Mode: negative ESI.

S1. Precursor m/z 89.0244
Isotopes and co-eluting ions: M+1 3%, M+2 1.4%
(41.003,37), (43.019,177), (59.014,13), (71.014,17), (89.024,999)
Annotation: Ion formula C3H5O3-; adduct and structure open. It comes off at 238 s. Collision energy 77.
Annotated peaks: 89.024 precursor; 71.014 C3H3O2- (H2O lost); 59.014 C2H3O2- (CH2O lost); 43.019 C2H3O- (CH2O2 lost); 41.003 C2HO- (CH4O2 lost)

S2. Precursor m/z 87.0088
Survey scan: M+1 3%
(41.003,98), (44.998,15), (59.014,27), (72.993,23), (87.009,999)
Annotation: Ion formula C3H3O3-; adduct and structure open. It comes off at 238 s. Collision energy 77.
Annotated peaks: 87.009 precursor; 72.993 C2HO3- (CH2 lost); 59.014 C2H3O2- (CO lost); 44.998 CHO2- (C2H2O lost); 41.003 C2HO- (CH2O2 lost)

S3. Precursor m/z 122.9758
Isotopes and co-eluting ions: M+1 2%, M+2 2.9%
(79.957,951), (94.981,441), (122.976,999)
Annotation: Likely formula C2H4O4S ([M-H]-, ion C2H3O4S-). Class: Organic sulfonic acids and derivatives. It comes off at 238 s. Collision energy 77.
Annotated peaks: 122.976 precursor; 94.981 CH3O3S- (CO lost)
Ranked candidates for C2H4O4S [M-H]-: 0.48 Sulfoacetaldehyde, O=CCS(=O)(=O)O; 0.04 oxirane-2-sulfonic acid, O=S(=O)(O)C1CO1; 0.48 not listed

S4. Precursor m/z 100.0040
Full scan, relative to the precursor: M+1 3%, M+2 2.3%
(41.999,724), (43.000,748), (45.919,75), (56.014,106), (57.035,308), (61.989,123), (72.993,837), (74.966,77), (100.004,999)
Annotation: Ion formula C3H2NO3-; adduct and structure open. It comes off at 239 s. Collision energy 77.
Annotated peaks: 100.004 precursor; 72.993 C2HO3- (HCN lost); 56.014 C2H2NO- (CO2 lost); 41.999 CNO- (C2H2O2 lost)

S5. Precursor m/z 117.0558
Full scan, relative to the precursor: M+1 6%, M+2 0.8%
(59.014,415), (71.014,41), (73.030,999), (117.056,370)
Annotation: Ion formula C5H9O3-; adduct and structure open. It comes off at 239 s. Collision energy 77.
Annotated peaks: 117.056 precursor; 73.030 C3H5O2- (C2H4O lost); 71.014 C3H3O2- (C2H6O lost); 59.014 C2H3O2- (C3H6O lost)

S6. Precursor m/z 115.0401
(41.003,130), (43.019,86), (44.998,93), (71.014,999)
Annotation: Ion formula C5H7O3-; adduct and structure open. It comes off at 239 s. Collision energy 77.
Annotated peaks: 71.014 C3H3O2- (C2H4O lost); 44.998 CHO2- (C4H6O lost); 43.019 C2H3O- (C3H4O2 lost); 41.003 C2HO- (C3H6O2 lost)

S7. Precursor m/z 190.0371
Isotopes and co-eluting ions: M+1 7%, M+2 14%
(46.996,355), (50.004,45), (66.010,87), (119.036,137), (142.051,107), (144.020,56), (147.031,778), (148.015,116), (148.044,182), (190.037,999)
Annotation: Likely formula C7H5N5O2 ([M-H]-, ion C7H4N5O2-). It comes off at 241 s. Collision energy 77.
Annotated peaks: 190.037 precursor; 119.036 C5H3N4- (C2HNO2 lost); 50.004 C3N-
Ranked candidates for C7H5N5O2 [M-H]-: 0.10 2-amino-4-oxo-1H-pteridine-6-carbaldehyde, Nc1nc(=O)c2nc(C=O)cnc2[nH]1; 0.08 7-amino-8H-pyrazino[2,3-e][1,3]diazepine-5,9-dione, Nc1nc(=O)c2nccnc2c(=O)[nH]1; 0.04 ADG, NC(=O)C1=C2C(=O)N=C(N)N=C2N=C1; 0.78 not listed

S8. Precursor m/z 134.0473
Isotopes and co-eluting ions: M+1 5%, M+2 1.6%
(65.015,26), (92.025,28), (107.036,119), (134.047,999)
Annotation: [M-H]- of C5H5N5: Adenine, Nc1nc[nH]c2ncnc1-2. It comes off at 242 s. Collision energy 77.
Annotated peaks: 134.047 precursor; 107.036 C4H3N4- (HCN lost); 92.025 C4H2N3- (CH2N2 lost); 65.015 C3HN2- (C2H3N3 lost)
Ranked candidates for C5H5N5 [M-H]-: 0.95 Adenine, Nc1nc[nH]c2ncnc1-2; 0.05 not listed

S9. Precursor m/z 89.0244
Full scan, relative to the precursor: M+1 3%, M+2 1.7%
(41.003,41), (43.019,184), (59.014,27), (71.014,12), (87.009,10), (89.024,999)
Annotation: Ion formula C3H5O3-; adduct and structure open. It comes off at 242 s. Collision energy 77.
Annotated peaks: 89.024 precursor; 71.014 C3H3O2- (H2O lost); 59.014 C2H3O2- (CH2O lost); 43.019 C2H3O- (CH2O2 lost); 41.003 C2HO- (CH4O2 lost)

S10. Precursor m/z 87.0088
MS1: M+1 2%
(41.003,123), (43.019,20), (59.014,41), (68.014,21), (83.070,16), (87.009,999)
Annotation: Ion formula C3H3O3-; adduct and structure open. It comes off at 243 s. Collision energy 77.
Annotated peaks: 87.009 precursor; 59.014 C2H3O2- (CO lost); 43.019 C2H3O- (CO2 lost); 41.003 C2HO- (CH2O2 lost)

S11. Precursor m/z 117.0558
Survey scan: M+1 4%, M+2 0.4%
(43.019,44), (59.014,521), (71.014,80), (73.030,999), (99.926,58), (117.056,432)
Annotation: Ion formula C5H9O3-; adduct and structure open. It comes off at 243 s. Collision energy 77.
Annotated peaks: 117.056 precursor; 73.030 C3H5O2- (C2H4O lost); 71.014 C3H3O2- (C2H6O lost); 59.014 C2H3O2- (C3H6O lost); 43.019 C2H3O- (C3H6O2 lost)

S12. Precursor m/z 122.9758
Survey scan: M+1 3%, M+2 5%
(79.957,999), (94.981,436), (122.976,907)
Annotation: Likely formula C2H4O4S ([M-H]-, ion C2H3O4S-). Class: Organic sulfonic acids and derivatives. It comes off at 244 s. Collision energy 77.
Annotated peaks: 122.976 precursor; 94.981 CH3O3S- (CO lost)
Ranked candidates for C2H4O4S [M-H]-: 0.48 Sulfoacetaldehyde, O=CCS(=O)(=O)O; 0.04 oxirane-2-sulfonic acid, O=S(=O)(O)C1CO1; 0.48 not listed

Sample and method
Sample origin: Mus musculus
Acquired on: Thermo orbitrap exploris 240
Preparation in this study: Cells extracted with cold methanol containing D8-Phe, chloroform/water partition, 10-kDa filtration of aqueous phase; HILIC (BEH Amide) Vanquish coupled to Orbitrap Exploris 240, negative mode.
Treatment: unlabeled BCAA
Material: differentiated brown adipocytes
Genotype: control (empty vector)
Sample: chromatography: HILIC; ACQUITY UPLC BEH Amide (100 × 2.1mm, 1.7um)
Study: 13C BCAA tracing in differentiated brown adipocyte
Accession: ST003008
